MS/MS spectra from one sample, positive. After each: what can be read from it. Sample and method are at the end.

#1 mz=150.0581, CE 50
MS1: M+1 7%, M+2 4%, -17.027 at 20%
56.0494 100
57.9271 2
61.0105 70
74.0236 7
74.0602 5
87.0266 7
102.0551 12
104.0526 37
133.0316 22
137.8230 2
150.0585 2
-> Putatively Methionine (C5H11NO2S, [M+H]+): CSCCC(N)C(=O)O. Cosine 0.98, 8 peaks. Eluted at 17.1 min.
Assigned peaks: 56.0494 C3H6N+ (C2H6O2S lost); 61.0105 C2H5S+ (C3H7NO2 lost); 74.0236 C2H4NO2+ (C3H8S lost); 74.0602 C3H8NO+ (C2H4OS lost); 87.0266 C4H7S+ (CH5NO2 lost); 102.0551 C4H8NO2+ (CH4S lost); 104.0526 C4H10NS+ (CH2O2 lost); 133.0316 C5H9O2S+ (NH3 lost); 150.0585 precursor

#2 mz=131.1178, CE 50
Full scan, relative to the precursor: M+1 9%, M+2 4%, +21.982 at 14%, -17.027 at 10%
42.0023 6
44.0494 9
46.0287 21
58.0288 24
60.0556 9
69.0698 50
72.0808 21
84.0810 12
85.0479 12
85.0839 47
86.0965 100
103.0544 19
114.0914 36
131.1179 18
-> C6H15N2O+; most likely C6H14N2O as [M+H]+. No structure assigned. (p = 0.97). Eluted at 17.2 min.
Ranked candidates for C6H14N2O [M+H]+: N-(5-aminopentyl)formamide, NCCCCCNC=O: 45%; none of these: 55%
Assigned peaks: 44.0494 C2H6N+ (C4H9NO lost); 46.0287 CH4NO+ (C5H11N lost); 58.0288 C2H4NO+ (C4H11N lost); 69.0698 C5H9+ (CH6N2O lost); 72.0808 C4H10N+ (C2H5NO lost); 84.0810 C5H10N+ (CH5NO lost); 86.0965 C5H12N+ (CH3NO lost); 114.0914 C6H12NO+ (NH3 lost); 131.1179 precursor

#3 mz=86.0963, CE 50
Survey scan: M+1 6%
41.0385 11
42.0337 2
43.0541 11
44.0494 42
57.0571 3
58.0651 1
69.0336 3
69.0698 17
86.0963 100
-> Ion formula C5H12N+; adduct and structure open. (p = 1.00). Eluted at 17.2 min.
Assigned peaks: 41.0385 C3H5+ (C2H7N lost); 42.0337 C2H4N+ (C3H8 lost); 43.0541 C3H7+ (C2H5N lost); 44.0494 C2H6N+ (C3H6 lost); 69.0698 C5H9+ (NH3 lost); 86.0963 precursor

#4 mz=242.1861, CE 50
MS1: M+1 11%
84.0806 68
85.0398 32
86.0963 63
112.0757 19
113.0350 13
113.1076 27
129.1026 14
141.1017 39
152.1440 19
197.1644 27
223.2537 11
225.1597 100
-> C12H24N3O2+; most likely C12H23N3O2 as [M+H]+. No structure assigned. (p = 0.73). Eluted at 17.1 min.
Ranked candidates for C12H23N3O2 [M+H]+: 3-(4-aminobutyl)-6-(2-methylpropyl)piperazine-2,5-dione, CC(C)CC1NC(=O)C(CCCCN)NC1=O: 29%; 3-(4-aminobutyl)-6-[(2S)-butan-2-yl]piperazine-2,5-dione, CCC(C)C1NC(=O)C(CCCCN)NC1=O (in silico): 10%; none of these: 61%
Assigned peaks: 84.0806 C5H10N+; 85.0398 C3H5N2O+; 86.0963 C5H12N+; 112.0757 C6H10NO+; 113.0350 C4H5N2O2+; 113.1076 C6H13N2+; 129.1026 C6H13N2O+; 141.1017 C7H13N2O+; 152.1440 C10H18N+ (C2H6N2O2 lost); 197.1644 C11H21N2O+ (CH3NO lost); 225.1597 C12H21N2O2+ (NH3 lost)

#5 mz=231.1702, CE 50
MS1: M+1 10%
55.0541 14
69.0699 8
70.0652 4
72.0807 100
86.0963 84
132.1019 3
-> Neutral formula C11H22N2O3 ([M+H]+); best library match ValylIsoleucine, SMILES NC(C(=O)NC(C(=O)O)C(C)CC)C(C)C. No standard was run, so an isomer is possible. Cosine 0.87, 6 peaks. Eluted at 17.2 min.
Assigned peaks: 55.0541 C4H7+; 70.0652 C4H8N+; 72.0807 C4H10N+; 86.0963 C5H12N+; 132.1019 C6H14NO2+ (C5H9NO lost)

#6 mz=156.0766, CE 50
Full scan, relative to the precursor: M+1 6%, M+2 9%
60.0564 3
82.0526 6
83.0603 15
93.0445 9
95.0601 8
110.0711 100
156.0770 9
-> [M+H]+ of histidine (C6H9N3O2); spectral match. NC(Cc1cnc[nH]1)C(=O)O Regioisomers cannot be ruled out by MS2. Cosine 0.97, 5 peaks. Eluted at 17.2 min.
Assigned peaks: 83.0603 C4H7N2+ (C2H3NO2 lost); 93.0445 C5H5N2+ (CH5NO2 lost); 95.0601 C5H7N2+ (CH3NO2 lost); 110.0711 C5H8N3+ histidine immonium; 156.0770 precursor

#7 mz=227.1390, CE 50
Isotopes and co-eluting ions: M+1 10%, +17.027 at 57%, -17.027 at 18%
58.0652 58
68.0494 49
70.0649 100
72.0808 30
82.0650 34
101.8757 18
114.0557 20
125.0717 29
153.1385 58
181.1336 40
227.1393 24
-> C11H19N2O3+; most likely C11H18N2O3 as [M+H]+. No structure assigned. (p = 0.95). Eluted at 17.1 min.
Ranked candidates for C11H18N2O3 [M+H]+: cyclo(L-Leu-L-4-Hyp), CC(C)CC1NC(=O)C2CC(O)CN2C1=O: 12%; CC(C)CC1NC(=O)C2C(O)CCN2C1=O: 10%; CCC(C)C1NC(=O)C2C(O)CCN2C1=O: 7%; CCC(C)C1NC(=O)C2CCC(O)N2C1=O: 4%; Staphyloamide A, CCC(C)C1NC(=O)C2(O)CCCN2C1=O: 4%; none of these: 63%
Assigned peaks: 58.0652 C3H8N+; 68.0494 C4H6N+; 70.0649 C4H8N+; 72.0808 C4H10N+; 82.0650 C5H8N+; 114.0557 C5H8NO2+; 125.0717 C6H9N2O+; 153.1385 C9H17N2+ (C2H2O3 lost); 181.1336 C10H17N2O+ (CH2O2 lost); 227.1393 precursor

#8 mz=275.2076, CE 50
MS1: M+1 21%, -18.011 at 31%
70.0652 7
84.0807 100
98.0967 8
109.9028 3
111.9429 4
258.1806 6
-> C12H27N4O3+; most likely C12H26N4O3 as [M+H]+. No structure assigned. Class: Carboxylic acids and derivatives. (p = 0.80). Eluted at 17.2 min.
Assigned peaks: 70.0652 C4H8N+; 84.0807 C5H10N+; 98.0967 C6H12N+; 258.1806 C12H24N3O3+ (NH3 lost)

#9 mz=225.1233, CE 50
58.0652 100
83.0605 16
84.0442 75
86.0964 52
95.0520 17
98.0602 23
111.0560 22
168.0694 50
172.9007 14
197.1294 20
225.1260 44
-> Ion formula C11H17N2O3+; adduct and structure open. (p = 0.99). Eluted at 17.1 min.
Assigned peaks: 58.0652 C3H8N+; 83.0605 C4H7N2+; 84.0442 C4H6NO+; 86.0964 C5H12N+; 98.0602 C5H8NO+; 111.0560 C5H7N2O+

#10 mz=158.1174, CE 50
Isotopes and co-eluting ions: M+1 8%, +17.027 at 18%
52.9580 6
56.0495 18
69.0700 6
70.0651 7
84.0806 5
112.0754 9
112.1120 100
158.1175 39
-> C8H16NO2+; most likely C8H15NO2 as [M+H]+. No structure assigned. (p = 0.83). Eluted at 17.1 min.
Ranked candidates for C8H15NO2 [M+H]+: 2-(ethenylamino)-4-methylpentanoic acid, C=CNC(CC(C)C)C(=O)O: 18%; 2-methyl-4-(2-methylpropyl)-1,3-oxazolidin-5-one, CC(C)CC1NC(C)OC1=O: 9%; 2-(pentylideneamino)propanoic acid, CCCCC=NC(C)C(=O)O: 6%; C=CNC(C(=O)O)C(C)CC (in silico): 5%; none of these: 62%
Assigned peaks: 56.0495 C3H6N+; 69.0700 C5H9+ (C3H7NO2 lost); 70.0651 C4H8N+ (C4H8O2 lost); 84.0806 C5H10N+ (C3H6O2 lost); 112.0754 C6H10NO+ (C2H6O lost); 112.1120 C7H14N+ (CH2O2 lost); 158.1175 precursor

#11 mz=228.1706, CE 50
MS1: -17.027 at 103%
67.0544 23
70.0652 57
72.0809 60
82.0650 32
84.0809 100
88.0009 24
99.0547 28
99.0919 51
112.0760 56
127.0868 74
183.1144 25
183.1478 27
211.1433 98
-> Ion formula C11H22N3O2+; adduct and structure open. (p = 0.97). Eluted at 17.1 min.
Assigned peaks: 67.0544 C5H7+; 70.0652 C4H8N+; 72.0809 C4H10N+; 82.0650 C5H8N+; 84.0809 C5H10N+; 99.0547 C4H7N2O+; 99.0919 C5H11N2+; 112.0760 C6H10NO+; 127.0868 C6H11N2O+; 211.1433 C11H19N2O2+ (NH3 lost)

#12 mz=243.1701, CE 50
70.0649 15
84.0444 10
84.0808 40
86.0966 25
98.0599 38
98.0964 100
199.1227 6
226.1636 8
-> Ion formula C12H23N2O3+; adduct and structure open. (p = 0.96). Eluted at 17.1 min.
Assigned peaks: 70.0649 C4H8N+; 84.0444 C4H6NO+; 84.0808 C5H10N+; 86.0966 C5H12N+; 98.0599 C5H8NO+; 98.0964 C6H12N+

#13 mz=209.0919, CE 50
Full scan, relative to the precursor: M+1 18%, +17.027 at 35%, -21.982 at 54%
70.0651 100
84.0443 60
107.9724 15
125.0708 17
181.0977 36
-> Ion formula C10H13N2O3+; adduct and structure open. (p = 1.00). Eluted at 17.2 min.
Ranked candidates: 1,7-diazatricyclo[7.3.0.03,7]dodecane-2,6,8-trione, O=C1C2CCC(=O)N2C(=O)C2CCCN12 as [M+H]+: 21%; Cyclo(Pro-Glu), O=C(O)CCC1NC(=O)C2CCCN2C1=O as [M+H-H2O]+: 10%; PyroGlu-Pro, O=C1CCC(C(=O)N2CCCC2C(=O)O)N1 as [M+H-H2O]+: 6%; none of these: 63%
Assigned peaks: 70.0651 C4H8N+; 84.0443 C4H6NO+; 125.0708 C6H9N2O+ (C4H4O2 lost); 181.0977 C9H13N2O2+ (CO lost)

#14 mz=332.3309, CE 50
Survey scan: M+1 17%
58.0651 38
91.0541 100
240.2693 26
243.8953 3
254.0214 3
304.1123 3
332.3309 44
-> [M]+ of C23H42N: Benzyl-dimethyl-tetradecylammonium, CCCCCCCCCCCCCC[N+](C)(C)Cc1ccccc1, or an isomer much like it. Class: Benzene and substituted derivatives. (p = 0.96). Eluted at 17.2 min.
Ranked candidates for C23H42N [M]+: Benzyl-dimethyl-tetradecylammonium, CCCCCCCCCCCCCC[N+](C)(C)Cc1ccccc1: 96%; none of these: 4%
Assigned peaks: 58.0651 C3H8N+; 91.0541 C7H7+; 240.2693 C16H34N+ (C7H8 lost); 332.3309 precursor

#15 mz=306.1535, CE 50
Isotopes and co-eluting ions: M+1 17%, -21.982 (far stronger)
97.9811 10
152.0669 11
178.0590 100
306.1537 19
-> C12H21N5NaO3+; most likely C12H21N5O3 as [M+Na]+. No structure assigned. Another ion of the same compound would help confirm this. (p = 0.93). Eluted at 17.1 min.
Assigned peaks: 178.0590 C6H9N3NaO2+; 306.1537 precursor

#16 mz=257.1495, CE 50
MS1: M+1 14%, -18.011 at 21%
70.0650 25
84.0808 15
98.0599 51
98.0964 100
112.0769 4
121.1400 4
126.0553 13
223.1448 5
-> C12H21N2O4+; most likely C12H20N2O4 as [M+H]+. No structure assigned. (p = 0.76). Eluted at 17.2 min.
Ranked candidates for C12H20N2O4 [M+H]+: CCC(C)C(NC(=O)CN1CCCC1=O)C(=O)O: 10%; CC(C)CC(NC(=O)C1CCCN1C=O)C(=O)O (in silico): 6%; CCC(C)C(NC(=O)C1CCCN1C=O)C(=O)O (in silico): 5%; CC(C)CC(NC(=O)CN1CCCC1=O)C(=O)O: 3%; none of these: 76%
Assigned peaks: 70.0650 C4H8N+; 84.0808 C5H10N+; 98.0599 C5H8NO+; 98.0964 C6H12N+; 126.0553 C6H8NO2+

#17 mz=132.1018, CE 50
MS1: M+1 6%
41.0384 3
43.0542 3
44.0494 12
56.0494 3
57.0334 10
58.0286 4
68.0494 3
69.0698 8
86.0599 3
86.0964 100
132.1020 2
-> Tentative: Leucine (C6H13NO2, [M+H]+), CC(C)CC(N)C(=O)O, or a close isomer. Ambiguous: Norleucine (CCCCC(N)C(=O)O) fits too. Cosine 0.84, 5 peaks. Eluted at 17.2 min.
Assigned peaks: 41.0384 C3H5+ (C3H9NO2 lost); 43.0542 C3H7+ (C3H7NO2 lost); 44.0494 C2H6N+ (C4H8O2 lost); 69.0698 C5H9+ (CH5NO2 lost); 86.0964 C5H12N+ (CH2O2 lost); 132.1020 precursor

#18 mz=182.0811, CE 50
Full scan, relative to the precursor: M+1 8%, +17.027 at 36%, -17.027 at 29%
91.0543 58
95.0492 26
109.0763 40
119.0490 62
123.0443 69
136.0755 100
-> [M+H]+, C9H11NO3, NC(Cc1ccc(O)cc1)C(=O)O, Tyrosine [level 2]. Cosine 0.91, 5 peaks. Eluted at 17.1 min.
Assigned peaks: 91.0543 C7H7+ benzyl/tropylium; 95.0492 C6H7O+ (C3H5NO2 lost); 119.0490 C8H7O+ (CH5NO2 lost); 123.0443 C7H7O2+ (C2H5NO lost); 136.0755 C8H10NO+ tyrosine immonium

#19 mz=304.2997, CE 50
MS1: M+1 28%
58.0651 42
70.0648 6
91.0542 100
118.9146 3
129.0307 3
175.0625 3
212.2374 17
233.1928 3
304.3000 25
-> Ion formula C21H38N+; adduct and structure open. (p = 1.00). Eluted at 17.2 min.
Assigned peaks: 58.0651 C3H8N+; 70.0648 C4H8N+; 91.0542 C7H7+; 212.2374 C14H30N+ (C7H8 lost); 304.3000 precursor

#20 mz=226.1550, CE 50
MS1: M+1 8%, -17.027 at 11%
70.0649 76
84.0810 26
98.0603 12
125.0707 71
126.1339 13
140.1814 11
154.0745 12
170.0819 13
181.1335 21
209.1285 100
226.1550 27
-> C11H20N3O2+; most likely C11H19N3O2 as [M+H]+. No structure assigned. (p = 0.82). Eluted at 17.2 min.
Ranked candidates for C11H19N3O2 [M+H]+: NCCCCC1NC(=O)C2CCCN2C1=O: 30%; none of these: 70%
Assigned peaks: 70.0649 C4H8N+; 84.0810 C5H10N+; 98.0603 C5H8NO+; 125.0707 C6H9N2O+; 154.0745 C7H10N2O2+•; 181.1335 C10H17N2O+ (CH3NO lost); 209.1285 C11H17N2O2+ (NH3 lost); 226.1550 precursor

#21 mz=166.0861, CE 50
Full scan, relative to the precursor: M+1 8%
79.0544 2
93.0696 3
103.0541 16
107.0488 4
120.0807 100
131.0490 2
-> Phenylalanine, C9H11NO2, [M+H]+, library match (level 2). SMILES NC(Cc1ccccc1)C(=O)O. Eluted at 17.1 min.
Assigned peaks: 79.0544 C6H7+ (C3H5NO2 lost); 93.0696 C7H9+ (C2H3NO2 lost); 103.0541 C8H7+ (CH5NO2 lost); 107.0488 C7H7O+ (C2H5NO lost); 120.0807 C8H10N+ (CH2O2 lost); 131.0490 C9H7O+ (H2O + NH3 lost)

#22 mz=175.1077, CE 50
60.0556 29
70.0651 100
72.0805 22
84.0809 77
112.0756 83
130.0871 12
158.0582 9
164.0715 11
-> Ion formula C7H15N2O3+; adduct and structure open. (p = 0.99). Eluted at 17.1 min.
Ranked candidates for C7H14N2O3 [M+H]+: N-epsilon-Formyl-L-lysine, NC(CCCCNC=O)C(=O)O: 20%; none of these: 80%
Assigned peaks: 70.0651 C4H8N+; 72.0805 C4H10N+; 84.0809 C5H10N+ (C2H5NO3 lost); 112.0756 C6H10NO+ (CH5NO2 lost); 130.0871 C6H12NO2+ (CH3NO lost)

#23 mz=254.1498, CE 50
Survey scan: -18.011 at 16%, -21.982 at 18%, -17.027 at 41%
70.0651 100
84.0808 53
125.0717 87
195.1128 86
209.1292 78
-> Ion formula C12H20N3O3+; adduct and structure open. (p = 0.92). Eluted at 17.2 min.
Assigned peaks: 70.0651 C4H8N+; 84.0808 C5H10N+; 125.0717 C6H9N2O+; 195.1128 C10H15N2O2+ (C2H5NO lost); 209.1292 C11H17N2O2+ (CH3NO lost)

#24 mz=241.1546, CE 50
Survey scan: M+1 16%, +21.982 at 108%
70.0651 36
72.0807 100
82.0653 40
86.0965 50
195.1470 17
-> Ion formula C12H21N2O3+; adduct and structure open. (p = 1.00). Eluted at 17.2 min.
Assigned peaks: 70.0651 C4H8N+; 72.0807 C4H10N+; 82.0653 C5H8N+; 86.0965 C5H12N+

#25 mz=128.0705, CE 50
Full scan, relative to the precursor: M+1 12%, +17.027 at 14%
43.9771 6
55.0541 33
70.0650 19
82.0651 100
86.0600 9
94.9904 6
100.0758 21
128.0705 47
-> Ion formula C6H10NO2+; adduct and structure open. (p = 1.00). Eluted at 17.1 min.
Assigned peaks: 55.0541 C4H7+ (C2H3NO2 lost); 70.0650 C4H8N+ (C2H2O2 lost); 82.0651 C5H8N+ (CH2O2 lost); 86.0600 C4H8NO+ (C2H2O lost); 100.0758 C5H10NO+ (CO lost); 128.0705 precursor

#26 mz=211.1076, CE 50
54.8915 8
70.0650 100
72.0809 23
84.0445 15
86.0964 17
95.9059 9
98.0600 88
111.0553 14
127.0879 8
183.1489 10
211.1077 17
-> Ion formula C10H15N2O3+; adduct and structure open. (p = 0.99). Eluted at 17.2 min.
Ranked candidates for C10H14N2O3 [M+H]+: Cyclic-Pro-hyp, O=C1C2CC(O)CN2C(=O)C2CCCN12: 10%; none of these: 90%
Assigned peaks: 70.0650 C4H8N+; 72.0809 C4H10N+; 84.0445 C4H6NO+; 86.0964 C5H12N+; 98.0600 C5H8NO+; 111.0553 C5H7N2O+; 211.1077 precursor

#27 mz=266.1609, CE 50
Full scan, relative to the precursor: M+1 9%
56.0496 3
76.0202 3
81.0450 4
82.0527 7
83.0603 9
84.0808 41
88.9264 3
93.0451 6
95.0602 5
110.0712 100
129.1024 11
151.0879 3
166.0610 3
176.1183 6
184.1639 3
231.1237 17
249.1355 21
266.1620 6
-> Ion formula C12H20N5O2+; adduct and structure open. (p = 0.95). Eluted at 17.1 min.
Assigned peaks: 83.0603 C4H7N2+; 84.0808 C5H10N+; 93.0451 C5H5N2+; 95.0602 C5H7N2+; 110.0712 C5H8N3+; 129.1024 C6H13N2O+; 176.1183 C10H14N3+ (C2H6N2O2 lost); 231.1237 C12H15N4O+ (H2O + NH3 lost); 266.1620 precursor

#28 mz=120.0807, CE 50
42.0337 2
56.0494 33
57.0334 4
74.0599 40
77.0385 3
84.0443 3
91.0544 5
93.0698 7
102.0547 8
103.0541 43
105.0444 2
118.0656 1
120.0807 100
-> Ion formula C8H10N+; adduct and structure open. Possibly formed in the source. (p = 1.00). Eluted at 17.1 min.
Assigned peaks: 42.0337 C2H4N+ (C6H6 lost); 56.0494 C3H6N+ (C5H4 lost); 77.0385 C6H5+ (C2H5N lost); 91.0544 C7H7+ (CH3N lost); 93.0698 C7H9+ (HCN lost); 103.0541 C8H7+ (NH3 lost); 120.0807 precursor

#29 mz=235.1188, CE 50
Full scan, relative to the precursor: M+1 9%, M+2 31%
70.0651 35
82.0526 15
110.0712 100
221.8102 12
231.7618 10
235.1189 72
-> C11H14N4O2, seen as [M+H]+; assigned to Cyclo(his-pro), O=C1C(Cc2cnc[nH]2)N=C(O)C2CCCN12. (p = 0.96). Eluted at 17.1 min.
Ranked candidates for C11H14N4O2 [M+H]+: Cyclo(his-pro), O=C1C(Cc2cnc[nH]2)N=C(O)C2CCCN12: 96%; none of these: 4%
Assigned peaks: 70.0651 C4H8N+ pyrrolinium (proline/pyrrolidine immonium); 110.0712 C5H8N3+ histidine immonium; 235.1189 precursor

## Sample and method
Source: Escherichia coli
Mass spectrometer: Thermo Orbitrap Exploris 240
Dose: 4x MIC
Time: 0 h
Strain: clinical isolate
Material: culture supernatant
Study: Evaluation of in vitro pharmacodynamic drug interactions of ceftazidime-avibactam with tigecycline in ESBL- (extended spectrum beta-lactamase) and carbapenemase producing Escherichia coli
